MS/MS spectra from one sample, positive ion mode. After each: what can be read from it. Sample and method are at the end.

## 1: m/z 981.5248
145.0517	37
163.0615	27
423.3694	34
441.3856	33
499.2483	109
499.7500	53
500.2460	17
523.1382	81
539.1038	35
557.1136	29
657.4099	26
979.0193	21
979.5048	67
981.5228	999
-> Unknown. Retention 344 s.

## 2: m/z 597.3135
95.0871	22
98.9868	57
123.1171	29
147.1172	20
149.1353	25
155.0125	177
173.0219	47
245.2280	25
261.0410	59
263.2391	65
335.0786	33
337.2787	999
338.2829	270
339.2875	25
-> Not annotated. Retention 395 s.

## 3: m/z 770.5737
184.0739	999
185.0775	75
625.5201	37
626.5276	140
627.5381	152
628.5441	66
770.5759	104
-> The ion is C43H81NO8P+. Likely class: Glycerophospholipids. Retention 598 s.
Peak formulas, by exact mass: 626.5276 = C37H73NO4P+; 627.5381 = C41H71O4+; 770.5759 = C43H81NO8P+ precursor

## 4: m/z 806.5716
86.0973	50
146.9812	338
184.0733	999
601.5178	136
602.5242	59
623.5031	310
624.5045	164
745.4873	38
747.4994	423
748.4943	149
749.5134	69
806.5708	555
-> Ion C46H81NO8P+, likely [M+H]+ of C46H80NO8P; structure open. Likely class: Glycerophospholipids. Retention 767 s.
Peak formulas, by exact mass: 86.0973 = C5H12N+; 184.0733 = C5H15NO4P+; 601.5178 = C39H69O4+; 624.5045 = C37H71NO4P+; 747.4994 = C43H72O8P+ loss of C3H9N; 748.4943 = C42H71NO8P+ loss of C4H10; 749.5134 = C43H74O8P+ loss of C3H7N; 806.5708 = C46H81NO8P+ precursor

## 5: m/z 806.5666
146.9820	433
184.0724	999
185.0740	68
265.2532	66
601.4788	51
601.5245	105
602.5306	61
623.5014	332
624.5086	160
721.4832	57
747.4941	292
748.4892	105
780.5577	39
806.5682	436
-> Ion C46H81NO8P+, likely [M+H]+ of C46H80NO8P; structure open. Likely class: Glycerophospholipids. Retention 771 s.
Peak formulas, by exact mass: 184.0724 = C5H15NO4P+; 265.2532 = C18H33O+; 601.4788 = C38H65O5+; 721.4832 = C41H70O8P+ loss of C5H11N; 747.4941 = C43H72O8P+ loss of C3H9N; 748.4892 = C42H71NO8P+ loss of C4H10; 806.5682 = C46H81NO8P+ precursor

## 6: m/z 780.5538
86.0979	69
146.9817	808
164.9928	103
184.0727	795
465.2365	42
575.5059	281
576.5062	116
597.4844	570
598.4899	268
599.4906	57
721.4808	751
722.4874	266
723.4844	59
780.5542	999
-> The ion is C42H80NNaO8P+. Likely class: Glycerophospholipids. Retention 780 s.
Peak formulas, by exact mass: 146.9817 = C2H5NaO4P+; 465.2365 = C23H39NaO6P+; 721.4808 = C39H71NaO8P+ loss of C3H9N; 780.5542 = C42H80NNaO8P+ precursor

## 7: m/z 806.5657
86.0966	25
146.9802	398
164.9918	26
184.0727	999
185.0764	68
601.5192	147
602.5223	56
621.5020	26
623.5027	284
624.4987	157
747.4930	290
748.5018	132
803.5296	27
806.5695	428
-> Ion C46H81NO8P+, likely [M+H]+ of C46H80NO8P; structure open. Likely class: Glycerophospholipids. Retention 781 s.
Peak formulas, by exact mass: 184.0727 = C5H15NO4P+; 601.5192 = C39H69O4+; 747.4930 = C43H72O8P+ loss of C3H9N; 806.5695 = C46H81NO8P+ precursor

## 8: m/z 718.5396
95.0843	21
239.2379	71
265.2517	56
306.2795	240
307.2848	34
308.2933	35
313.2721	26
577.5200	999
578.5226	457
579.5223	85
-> PE 34:1, C39H76NO8P, [M+H]+; phosphatidylethanolamine by its class-specific fragments. Sum composition; the individual chains are not resolved. Retention 786 s.
Peak formulas, by exact mass: 239.2379 = C16H31O+; 265.2517 = C18H33O+; 306.2795 = C20H36NO+; 577.5200 = C37H69O4+

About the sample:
Source given for the study: food metagenome
Mass spectrometer: maXis
Preparation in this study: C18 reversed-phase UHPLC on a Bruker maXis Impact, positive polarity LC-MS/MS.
Method: maXis Impact C18 RP-UHPLC positive mode
Setting: food
Material: plum spread
Title: GFOP CMI workshop test data
